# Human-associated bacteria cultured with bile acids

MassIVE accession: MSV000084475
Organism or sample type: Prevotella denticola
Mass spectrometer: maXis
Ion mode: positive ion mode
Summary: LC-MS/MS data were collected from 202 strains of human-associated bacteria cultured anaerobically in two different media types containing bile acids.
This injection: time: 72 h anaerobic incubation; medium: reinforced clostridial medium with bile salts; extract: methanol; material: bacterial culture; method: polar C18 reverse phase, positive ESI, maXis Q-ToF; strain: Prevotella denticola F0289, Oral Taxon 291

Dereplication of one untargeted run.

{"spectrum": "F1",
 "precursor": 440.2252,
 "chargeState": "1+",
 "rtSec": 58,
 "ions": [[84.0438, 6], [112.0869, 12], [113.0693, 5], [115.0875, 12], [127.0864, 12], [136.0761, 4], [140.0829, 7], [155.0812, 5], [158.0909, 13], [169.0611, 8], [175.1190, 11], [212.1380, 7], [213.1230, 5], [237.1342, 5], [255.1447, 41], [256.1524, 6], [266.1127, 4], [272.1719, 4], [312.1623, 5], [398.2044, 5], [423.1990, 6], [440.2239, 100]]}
Ion C18H30N7O6+, likely [M+H]+ of C18H29N7O6; structure open.
Ranked candidates for C18H29N7O6 [M+H]+: N=C(N)NCCCC(NC(=O)C1CCCN1C(=O)CNC(=O)C1CCC(=O)N1)C(=O)O (in silico) 0.16; something else 0.84
Peak assignments: 440.2239 = C18H30N7O6+ precursor; 423.1990 = C18H27N6O6+; 398.2044 = C17H28N5O6+; 312.1623 = C8H22N7O6+; 272.1719 = C11H22N5O3+; 266.1127 = C12H16N3O4+; 256.1524 = C9H18N7O2+; 255.1447 = C11H19N4O3+; 213.1230 = C10H17N2O3+; 175.1190 = C6H15N4O2+; 169.0611 = C7H9N2O3+; 155.0812 = C7H11N2O2+; 136.0761 = C8H10NO+; 127.0864 = C6H11N2O+; 115.0875 = C5H11N2O+; 112.0869 = C5H10N3+; 84.0438 = C4H6NO+

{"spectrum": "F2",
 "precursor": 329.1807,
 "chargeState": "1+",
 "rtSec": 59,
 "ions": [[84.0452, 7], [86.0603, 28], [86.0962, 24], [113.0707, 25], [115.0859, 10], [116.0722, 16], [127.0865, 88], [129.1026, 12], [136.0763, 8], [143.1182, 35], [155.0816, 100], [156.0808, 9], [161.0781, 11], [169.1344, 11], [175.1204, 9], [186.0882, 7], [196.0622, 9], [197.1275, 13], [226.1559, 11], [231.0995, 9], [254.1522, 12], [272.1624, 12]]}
Ion C14H25N4O5+, likely [M+H]+ of C14H24N4O5; structure open.
Ranked candidates for C14H24N4O5 [M+H]+: CC(C)C(NC(=O)C1CCCN1C(=O)CN)C(=O)NCC(=O)O (in silico) 0.13; something else 0.87
Peak assignments: 226.1559 = C11H20N3O2+; 197.1275 = C10H17N2O2+; 169.1344 = C9H17N2O+; 156.0808 = C11H10N+; 155.0816 = C7H11N2O2+; 143.1182 = C7H15N2O+; 136.0763 = C8H10NO+; 129.1026 = C6H13N2O+; 127.0865 = C6H11N2O+; 115.0859 = C5H11N2O+; 113.0707 = C5H9N2O+; 86.0962 = C5H12N+; 86.0603 = C4H8NO+; 84.0452 = C4H6NO+

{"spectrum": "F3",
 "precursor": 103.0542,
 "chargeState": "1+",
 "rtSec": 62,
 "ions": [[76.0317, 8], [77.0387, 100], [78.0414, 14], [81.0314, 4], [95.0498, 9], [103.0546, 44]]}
The ion is C8H7+.
Peak assignments: 103.0546 = C8H7+ precursor; 77.0387 = C6H5+

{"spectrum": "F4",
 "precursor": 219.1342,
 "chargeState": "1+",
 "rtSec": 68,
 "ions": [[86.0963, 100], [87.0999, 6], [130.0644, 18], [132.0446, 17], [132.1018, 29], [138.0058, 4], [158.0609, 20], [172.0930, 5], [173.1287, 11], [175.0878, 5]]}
Ion C9H19N2O4+, likely [M+H]+ of C9H18N2O4; structure open.
Ranked candidates for C9H18N2O4 [M+H]+: Serylleucine, CC(C)CC(NC(=O)C(N)CO)C(=O)O 0.30; Ser-Ile, CCC(C)C(NC(=O)C(N)CO)C(=O)O 0.06; something else 0.64
Peak assignments: 173.1287 = C8H17N2O2+; 132.1018 = C6H14NO2+; 130.0644 = C9H8N+; 86.0963 = C5H12N+

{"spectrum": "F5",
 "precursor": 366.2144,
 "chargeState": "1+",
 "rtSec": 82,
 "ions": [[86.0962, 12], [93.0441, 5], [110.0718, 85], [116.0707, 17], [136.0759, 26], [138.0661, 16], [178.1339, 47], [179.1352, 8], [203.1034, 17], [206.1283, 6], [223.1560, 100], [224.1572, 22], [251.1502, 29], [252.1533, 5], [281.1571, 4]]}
Ion C17H28N5O4+, likely [M+H]+ of C17H27N5O4; structure open.
Ranked candidates for C17H27N5O4 [M+H]+: CC(C)CC(NC(=O)C(N)Cc1cnc[nH]1)C(=O)N1CCCC1C(=O)O 0.44; CCC(C)C(NC(=O)C(N)Cc1cnc[nH]1)C(=O)N1CCCC1C(=O)O 0.16; something else 0.40
Peak assignments: 251.1502 = C12H19N4O2+; 223.1560 = C11H19N4O+; 206.1283 = C11H16N3O+; 203.1034 = C8H15N2O4+; 178.1339 = C10H16N3+; 138.0661 = C6H8N3O+; 136.0759 = C8H10NO+; 116.0707 = C5H10NO2+; 110.0718 = C5H8N3+; 93.0441 = C5H5N2+; 86.0962 = C5H12N+

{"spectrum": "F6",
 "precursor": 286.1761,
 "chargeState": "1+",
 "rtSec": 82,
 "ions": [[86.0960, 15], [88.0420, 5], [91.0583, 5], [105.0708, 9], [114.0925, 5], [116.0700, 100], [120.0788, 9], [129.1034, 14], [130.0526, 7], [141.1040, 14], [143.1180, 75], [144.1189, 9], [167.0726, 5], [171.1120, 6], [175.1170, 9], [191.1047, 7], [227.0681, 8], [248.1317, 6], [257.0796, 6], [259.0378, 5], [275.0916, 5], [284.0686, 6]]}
Ion C13H24N3O4+, likely [M+H]+ of C13H23N3O4; structure open. Class: Carboxylic acids and derivatives.
Ranked candidates for C13H23N3O4 [M+H]+: Gly-Leu-Pro, CC(C)CC(NC(=O)CN)C(=O)N1CCCC1C(=O)O 0.14; CC(C)CC(N)C(=O)NCC(=O)N1CCCC1C(=O)O 0.11; Gly-Ile-Pro, CCC(C)C(NC(=O)CN)C(=O)N1CCCC1C(=O)O 0.10; Ala-Val-Pro, CC(N)C(=O)NC(C(=O)N1CCCC1C(=O)O)C(C)C 0.09; Ile-Gly-Pro, CCC(C)C(N)C(=O)NCC(=O)N1CCCC1C(=O)O 0.08; something else 0.48
Peak assignments: 171.1120 = C8H15N2O2+; 143.1180 = C7H15N2O+; 116.0700 = C5H10NO2+; 105.0708 = C8H9+; 86.0960 = C5H12N+

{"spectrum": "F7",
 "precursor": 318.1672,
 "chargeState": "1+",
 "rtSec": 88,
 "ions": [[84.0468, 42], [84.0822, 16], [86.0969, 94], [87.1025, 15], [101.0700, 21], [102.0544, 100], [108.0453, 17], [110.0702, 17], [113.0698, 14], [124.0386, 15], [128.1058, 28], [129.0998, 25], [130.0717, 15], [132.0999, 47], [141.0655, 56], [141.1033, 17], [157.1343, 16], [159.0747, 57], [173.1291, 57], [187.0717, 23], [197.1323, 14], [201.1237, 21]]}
Ion C13H24N3O6+, likely [M+H]+ of C13H23N3O6; structure open.
Peak assignments: 201.1237 = C9H17N2O3+; 187.0717 = C7H11N2O4+; 173.1291 = C8H17N2O2+; 157.1343 = C8H17N2O+; 141.0655 = C6H9N2O2+; 124.0386 = C6H6NO2+; 108.0453 = C6H6NO+; 102.0544 = C4H8NO2+; 101.0700 = C4H9N2O+; 86.0969 = C5H12N+

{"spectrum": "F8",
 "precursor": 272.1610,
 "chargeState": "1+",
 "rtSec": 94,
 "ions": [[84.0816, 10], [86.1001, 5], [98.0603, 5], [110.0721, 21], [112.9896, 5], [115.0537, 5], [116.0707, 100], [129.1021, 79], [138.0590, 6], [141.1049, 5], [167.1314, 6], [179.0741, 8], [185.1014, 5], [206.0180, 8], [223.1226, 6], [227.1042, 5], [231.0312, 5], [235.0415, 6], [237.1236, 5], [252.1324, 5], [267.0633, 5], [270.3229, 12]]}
Ion C12H22N3O4+, likely [M+H]+ of C12H21N3O4; structure open.
Ranked candidates for C12H21N3O4 [M+H]+: Gly-Val-Pro, CC(C)C(NC(=O)CN)C(=O)N1CCCC1C(=O)O 0.10; Val-Gly-Pro, CC(C)C(N)C(=O)NCC(=O)N1CCCC1C(=O)O 0.06; something else 0.84
Peak assignments: 237.1236 = C12H17N2O3+; 129.1021 = C6H13N2O+; 116.0707 = C5H10NO2+; 115.0537 = C9H7+; 110.0721 = C5H8N3+; 98.0603 = C5H8NO+; 84.0816 = C5H10N+

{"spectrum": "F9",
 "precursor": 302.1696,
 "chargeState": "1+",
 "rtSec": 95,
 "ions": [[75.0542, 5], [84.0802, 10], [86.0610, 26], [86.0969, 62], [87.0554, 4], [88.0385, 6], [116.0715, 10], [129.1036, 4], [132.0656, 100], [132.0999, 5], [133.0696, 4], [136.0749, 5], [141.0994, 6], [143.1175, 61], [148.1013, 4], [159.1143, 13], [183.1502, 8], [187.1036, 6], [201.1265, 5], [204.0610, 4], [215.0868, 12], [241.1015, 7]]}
Ion C13H24N3O5+, likely [M+H]+ of C13H23N3O5; structure open. Class: Carboxylic acids and derivatives.
Ranked candidates for C13H23N3O5 [M+H]+: CC(C)CC(NC(=O)CN)C(=O)N1CC(O)CC1C(=O)O 0.26; CCC(C)C(NC(=O)CN)C(=O)N1CC(O)CC1C(=O)O (in silico) 0.06; something else 0.68
Peak assignments: 204.0610 = C6H10N3O5+; 183.1502 = C10H19N2O+; 143.1175 = C7H15N2O+; 136.0749 = C8H10NO+; 132.0656 = C5H10NO3+; 116.0715 = C5H10NO2+; 88.0385 = C3H6NO2+; 87.0554 = C3H7N2O+; 86.0969 = C5H12N+; 86.0610 = C4H8NO+; 84.0802 = C5H10N+

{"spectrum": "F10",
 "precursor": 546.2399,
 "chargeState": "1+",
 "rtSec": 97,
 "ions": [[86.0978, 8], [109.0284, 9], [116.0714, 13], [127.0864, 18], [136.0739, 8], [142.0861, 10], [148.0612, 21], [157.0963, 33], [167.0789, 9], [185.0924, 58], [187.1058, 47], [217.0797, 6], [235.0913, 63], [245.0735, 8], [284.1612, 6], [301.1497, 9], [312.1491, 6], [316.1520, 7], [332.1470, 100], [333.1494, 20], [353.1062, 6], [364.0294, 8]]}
Ion C22H36N5O11+, likely [M+H]+ of C22H35N5O11; structure open.
Ranked candidates for C22H35N5O11 [M+H]+: CC(C)C(NC(=O)C(N)CC(=O)O)C(=O)N1CCCC1C(=O)NC(CO)C(=O)NC(CCC(=O)O)C(=O)O (in silico) 0.22; something else 0.78
Peak assignments: 284.1612 = C13H22N3O4+; 245.0735 = C4H13N4O8+; 185.0924 = C8H13N2O3+; 157.0963 = C7H13N2O2+; 142.0861 = C7H12NO2+; 127.0864 = C6H11N2O+; 116.0714 = C5H10NO2+; 109.0284 = C6H5O2+

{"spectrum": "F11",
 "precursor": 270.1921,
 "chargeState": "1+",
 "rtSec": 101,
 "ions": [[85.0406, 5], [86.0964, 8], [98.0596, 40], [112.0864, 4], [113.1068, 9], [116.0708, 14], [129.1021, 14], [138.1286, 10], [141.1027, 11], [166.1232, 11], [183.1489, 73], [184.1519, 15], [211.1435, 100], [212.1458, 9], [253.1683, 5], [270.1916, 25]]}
Ion C12H24N5O2+, likely [M+H]+ of C12H23N5O2; structure open. Class: Carboxylic acids and derivatives.
Ranked candidates for C12H23N5O2 [M+H]+: cyclo(L-Leu-Arg), CC(C)CC1NC(=O)C(CCCNC(=N)N)NC1=O 0.44; CCC(C)C1NC(=O)C(CCCNC(=N)N)NC1=O (in silico) 0.07; something else 0.49
Peak assignments: 270.1916 = C12H24N5O2+ precursor; 211.1435 = C11H19N2O2+; 183.1489 = C10H19N2O+; 166.1232 = C10H16NO+; 141.1027 = C7H13N2O+; 138.1286 = C9H16N+; 129.1021 = C6H13N2O+; 116.0708 = C5H10NO2+; 113.1068 = C6H13N2+; 112.0864 = C5H10N3+; 98.0596 = C5H8NO+; 86.0964 = C5H12N+; 85.0406 = C3H5N2O+

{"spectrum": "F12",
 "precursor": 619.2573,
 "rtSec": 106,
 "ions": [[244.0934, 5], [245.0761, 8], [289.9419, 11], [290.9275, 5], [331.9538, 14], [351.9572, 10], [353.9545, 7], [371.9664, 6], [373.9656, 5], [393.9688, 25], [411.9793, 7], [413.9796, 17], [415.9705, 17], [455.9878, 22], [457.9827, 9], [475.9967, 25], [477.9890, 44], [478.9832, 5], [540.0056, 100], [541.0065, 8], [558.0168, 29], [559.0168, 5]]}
No annotation.

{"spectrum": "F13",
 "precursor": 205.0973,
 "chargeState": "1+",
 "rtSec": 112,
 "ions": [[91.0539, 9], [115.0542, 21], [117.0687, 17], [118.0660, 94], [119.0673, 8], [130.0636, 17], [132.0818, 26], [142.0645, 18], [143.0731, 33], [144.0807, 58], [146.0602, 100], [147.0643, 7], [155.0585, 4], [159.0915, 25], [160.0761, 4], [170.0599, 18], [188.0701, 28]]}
Putatively Tryptophan (C11H12N2O2, [M+H]+): NC(Cc1c[nH]c2ccccc12)C(=O)O.
Peak assignments: 188.0701 = C11H10NO2+; 170.0599 = C11H8NO+; 159.0915 = C10H11N2+ tryptophan immonium; 146.0602 = C9H8NO+; 144.0807 = C10H10N+; 143.0731 = C10H9N+•; 142.0645 = C10H8N+; 118.0660 = C8H8N+ (piece *c1c[nH]c2ccccc12); 115.0542 = C9H7+; 91.0539 = C7H7+

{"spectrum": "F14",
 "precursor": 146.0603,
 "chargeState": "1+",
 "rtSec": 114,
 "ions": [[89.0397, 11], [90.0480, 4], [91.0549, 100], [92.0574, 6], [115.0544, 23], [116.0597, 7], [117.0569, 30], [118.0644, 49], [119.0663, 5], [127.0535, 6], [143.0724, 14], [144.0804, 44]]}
The ion is C9H8NO+. May be an in-source fragment.
Peak assignments: 118.0644 = C8H8N+; 117.0569 = C8H7N+•; 91.0549 = C7H7+

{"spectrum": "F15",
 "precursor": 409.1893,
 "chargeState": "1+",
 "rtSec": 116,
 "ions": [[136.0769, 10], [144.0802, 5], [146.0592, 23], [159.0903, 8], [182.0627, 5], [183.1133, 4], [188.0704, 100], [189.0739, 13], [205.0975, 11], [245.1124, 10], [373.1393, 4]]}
The ion is C22H25N4O4+.
Ranked candidates for C11H12N2O2 [2M+H]+: Tryptophan, NC(Cc1c[nH]c2ccccc12)C(=O)O 0.30; something else 0.70
Peak assignments: 205.0975 = C11H13N2O2+; 188.0704 = C11H10NO2+; 183.1133 = C9H15N2O2+; 146.0592 = C9H8NO+; 144.0802 = C10H10N+

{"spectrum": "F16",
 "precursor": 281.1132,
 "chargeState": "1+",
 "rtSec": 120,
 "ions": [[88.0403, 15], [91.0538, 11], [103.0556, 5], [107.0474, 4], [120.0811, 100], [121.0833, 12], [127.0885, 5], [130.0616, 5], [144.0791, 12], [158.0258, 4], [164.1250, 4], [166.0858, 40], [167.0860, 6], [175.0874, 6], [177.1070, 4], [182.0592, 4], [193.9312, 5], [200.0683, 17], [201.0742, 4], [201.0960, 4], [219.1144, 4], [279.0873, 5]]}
Asp-Phe, NC(CC(=O)O)C(=O)NC(Cc1ccccc1)C(=O)O or a close isomer (C13H16N2O5, [M+H]+). Class: Carboxylic acids and derivatives.
Ranked candidates for C13H16N2O5 [M+H]+: Asp-Phe, NC(CC(=O)O)C(=O)NC(Cc1ccccc1)C(=O)O 0.94; something else 0.06
Peak assignments: 200.0683 = C9H12O5+•; 182.0592 = C12H8NO+; 175.0874 = C10H11N2O+; 166.0858 = C9H12NO2+; 120.0811 = C8H10N+; 91.0538 = C7H7+; 88.0403 = C3H6NO2+

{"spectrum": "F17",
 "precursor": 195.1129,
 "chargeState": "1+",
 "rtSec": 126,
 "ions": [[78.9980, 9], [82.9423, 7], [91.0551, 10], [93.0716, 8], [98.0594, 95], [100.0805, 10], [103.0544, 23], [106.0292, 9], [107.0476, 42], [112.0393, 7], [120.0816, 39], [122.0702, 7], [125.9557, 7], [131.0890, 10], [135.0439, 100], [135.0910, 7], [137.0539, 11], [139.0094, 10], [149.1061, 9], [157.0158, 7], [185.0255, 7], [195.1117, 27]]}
The ion is C10H15N2O2+.
Peak assignments: 195.1117 = C10H15N2O2+ precursor; 135.0910 = C8H11N2+; 135.0439 = C8H7O2+; 120.0816 = C8H10N+; 112.0393 = C5H6NO2+; 106.0292 = C6H4NO+; 103.0544 = C8H7+; 98.0594 = C5H8NO+; 91.0551 = C7H7+

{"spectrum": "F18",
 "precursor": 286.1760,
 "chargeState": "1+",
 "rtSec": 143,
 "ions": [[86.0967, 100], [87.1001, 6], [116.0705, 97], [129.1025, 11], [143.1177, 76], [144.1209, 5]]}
Ion C13H24N3O4+, likely [M+H]+ of C13H23N3O4; structure open.
Ranked candidates for C13H23N3O4 [M+H]+: Gly-Leu-Pro, CC(C)CC(NC(=O)CN)C(=O)N1CCCC1C(=O)O 0.26; Gly-Ile-Pro, CCC(C)C(NC(=O)CN)C(=O)N1CCCC1C(=O)O 0.11; CC(C)CC(N)C(=O)NCC(=O)N1CCCC1C(=O)O 0.05; something else 0.58
Peak assignments: 143.1177 = C7H15N2O+; 129.1025 = C6H13N2O+; 116.0705 = C5H10NO2+; 86.0967 = C5H12N+

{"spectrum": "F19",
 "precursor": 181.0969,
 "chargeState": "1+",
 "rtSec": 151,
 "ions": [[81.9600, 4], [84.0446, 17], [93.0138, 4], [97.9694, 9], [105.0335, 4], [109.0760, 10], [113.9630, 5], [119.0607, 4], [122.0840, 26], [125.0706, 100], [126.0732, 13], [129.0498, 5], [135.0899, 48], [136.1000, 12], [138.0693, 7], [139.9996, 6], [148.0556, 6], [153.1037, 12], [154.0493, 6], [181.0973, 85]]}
The ion is C9H13N2O2+.
Peak assignments: 181.0973 = C9H13N2O2+ precursor; 136.1000 = C8H12N2+•; 125.0706 = C6H9N2O+; 122.0840 = C7H10N2+•; 119.0607 = C7H7N2+; 109.0760 = C6H9N2+; 105.0335 = C7H5O+; 84.0446 = C4H6NO+

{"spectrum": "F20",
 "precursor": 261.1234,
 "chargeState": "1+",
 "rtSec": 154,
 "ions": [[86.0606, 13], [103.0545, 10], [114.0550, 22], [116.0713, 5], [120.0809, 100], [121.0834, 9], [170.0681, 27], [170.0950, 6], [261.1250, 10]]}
Level 3: C14H16N2O3 | [M+H]+ | cyclo(Phe-4-Hyp) or isomer | O=C1NC(Cc2ccccc2)C(=O)N2CC(O)CC12.
Peak assignments: 261.1250 = C14H17N2O3+ precursor; 170.0681 = C7H10N2O3+•; 120.0809 = C8H10N+; 114.0550 = C5H8NO2+; 103.0545 = C8H7+

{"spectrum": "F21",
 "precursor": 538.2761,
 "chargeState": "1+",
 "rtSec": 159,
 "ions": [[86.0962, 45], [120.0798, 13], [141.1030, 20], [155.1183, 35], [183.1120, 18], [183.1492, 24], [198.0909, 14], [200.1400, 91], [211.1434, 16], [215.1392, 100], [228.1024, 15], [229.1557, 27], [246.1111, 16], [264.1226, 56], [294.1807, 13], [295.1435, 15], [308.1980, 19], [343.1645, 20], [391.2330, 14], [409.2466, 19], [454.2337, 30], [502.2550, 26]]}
Ion C26H40N3O9+, likely [M+H]+ of C26H39N3O9; structure open.
Ranked candidates for C26H39N3O9 [M+H]+: CCC(C)C(NC(=O)C1CCCN1C(=O)C(Cc1ccccc1)NCC(=O)C(O)C(O)C(O)CO)C(=O)O (in silico) 0.06; CC(C)CC(NC(=O)C1CCCN1C(=O)C(Cc1ccccc1)NCC(=O)C(O)C(O)C(O)CO)C(=O)O (in silico) 0.06; something else 0.88
Peak assignments: 502.2550 = C26H36N3O7+; 454.2337 = C25H32N3O5+; 409.2466 = C25H33N2O3+; 391.2330 = C19H35O8+; 343.1645 = C19H23N2O4+; 295.1435 = C18H19N2O2+; 294.1807 = C15H24N3O3+; 264.1226 = C14H18NO4+; 246.1111 = C14H16NO3+; 229.1557 = C11H21N2O3+; 228.1024 = C14H14NO2+; 215.1392 = C10H19N2O3+; 211.1434 = C11H19N2O2+; 200.1400 = C9H18N3O2+; 198.0909 = C13H12NO+; 183.1492 = C10H19N2O+; 183.1120 = C9H15N2O2+; 155.1183 = C8H15N2O+; 141.1030 = C7H13N2O+; 120.0798 = C8H10N+; 86.0962 = C5H12N+

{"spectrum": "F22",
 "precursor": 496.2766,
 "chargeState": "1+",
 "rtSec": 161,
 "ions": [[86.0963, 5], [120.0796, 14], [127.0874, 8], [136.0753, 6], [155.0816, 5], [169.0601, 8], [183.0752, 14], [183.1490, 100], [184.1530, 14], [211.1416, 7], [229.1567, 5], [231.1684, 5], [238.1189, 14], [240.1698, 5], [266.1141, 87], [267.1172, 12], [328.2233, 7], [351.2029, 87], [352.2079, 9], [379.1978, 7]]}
Ion C23H38N5O7+, likely [M+H]+ of C23H37N5O7; structure open. Class: Polypeptides.
Ranked candidates for C23H37N5O7 [M+H]+: CCC(C)C(NC(=O)C1CCCN1C(=O)CNC(=O)C1CCC(=O)N1)C(=O)NC(C(=O)O)C(C)C (in silico) 0.15; CC(C)CC(NC(=O)C1CCCN1C(=O)CNC(=O)C1CCC(=O)N1)C(=O)NC(C(=O)O)C(C)C (in silico) 0.04; something else 0.81
Peak assignments: 379.1978 = C18H27N4O5+; 351.2029 = C17H27N4O4+; 328.2233 = C16H30N3O4+; 266.1141 = C12H16N3O4+; 240.1698 = C12H22N3O2+; 238.1189 = C11H16N3O3+; 183.1490 = C10H19N2O+; 183.0752 = C6H9N5O2+•; 169.0601 = C7H9N2O3+; 155.0816 = C7H11N2O2+; 136.0753 = C8H10NO+; 127.0874 = C6H11N2O+; 86.0963 = C5H12N+

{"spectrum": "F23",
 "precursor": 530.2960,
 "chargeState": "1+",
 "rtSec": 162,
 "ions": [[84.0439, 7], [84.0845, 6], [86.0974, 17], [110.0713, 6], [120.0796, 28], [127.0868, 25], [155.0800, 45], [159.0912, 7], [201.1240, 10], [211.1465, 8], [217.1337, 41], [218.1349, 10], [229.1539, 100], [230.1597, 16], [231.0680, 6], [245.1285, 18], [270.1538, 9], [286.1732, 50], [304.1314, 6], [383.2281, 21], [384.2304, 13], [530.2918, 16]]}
Ion C27H40N5O6+, likely [M+H]+ of C27H39N5O6; structure open.
Ranked candidates for C27H39N5O6 [M+H]+: CCC(C)C(NC(=O)C1CCCN1C(=O)CNC(=O)C1CCCN1C(=O)C(N)Cc1ccccc1)C(=O)O 0.38; CC(C)CC(NC(=O)C1CCCN1C(=O)CNC(=O)C1CCCN1C(=O)C(N)Cc1ccccc1)C(=O)O (in silico) 0.12; something else 0.50
Peak assignments: 530.2918 = C27H40N5O6+ precursor; 383.2281 = C18H31N4O5+; 286.1732 = C8H24N5O6+; 245.1285 = C14H17N2O2+; 229.1539 = C11H21N2O3+; 217.1337 = C13H17N2O+; 201.1240 = C9H17N2O3+; 159.0912 = C10H11N2+; 155.0800 = C5H9N5O+•; 127.0868 = C6H11N2O+; 110.0713 = C5H8N3+; 86.0974 = C5H12N+; 84.0439 = C4H6NO+

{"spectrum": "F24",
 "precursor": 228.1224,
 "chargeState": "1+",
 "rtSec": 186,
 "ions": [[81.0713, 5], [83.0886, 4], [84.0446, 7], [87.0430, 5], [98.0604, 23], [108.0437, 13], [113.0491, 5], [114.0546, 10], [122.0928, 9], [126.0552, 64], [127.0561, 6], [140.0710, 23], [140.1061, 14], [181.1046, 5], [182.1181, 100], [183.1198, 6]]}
Ion C11H18NO4+, likely [M+H]+ of C11H17NO4; structure open.
Peak assignments: 182.1181 = C10H16NO2+; 140.1061 = C8H14NO+; 140.0710 = C7H10NO2+; 126.0552 = C6H8NO2+; 114.0546 = C5H8NO2+; 108.0437 = C6H6NO+; 98.0604 = C5H8NO+; 84.0446 = C4H6NO+

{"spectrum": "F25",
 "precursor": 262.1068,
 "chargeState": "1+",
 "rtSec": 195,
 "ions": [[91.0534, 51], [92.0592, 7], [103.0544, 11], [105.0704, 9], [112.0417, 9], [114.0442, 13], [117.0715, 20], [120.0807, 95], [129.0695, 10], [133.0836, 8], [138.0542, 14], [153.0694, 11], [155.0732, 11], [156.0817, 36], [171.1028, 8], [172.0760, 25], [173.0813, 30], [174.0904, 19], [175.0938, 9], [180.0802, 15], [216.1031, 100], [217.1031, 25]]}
Ion C14H16NO4+, likely [M+H]+ of C14H15NO4; structure open.
Peak assignments: 216.1031 = C13H14NO2+; 180.0802 = C13H10N+; 174.0904 = C11H12NO+; 173.0813 = C8H13O4+; 172.0760 = C11H10NO+; 156.0817 = C11H10N+; 155.0732 = C11H9N+•; 153.0694 = C12H9+; 138.0542 = C7H8NO2+; 129.0695 = C10H9+; 120.0807 = C8H10N+; 105.0704 = C8H9+; 103.0544 = C8H7+; 91.0534 = C7H7+
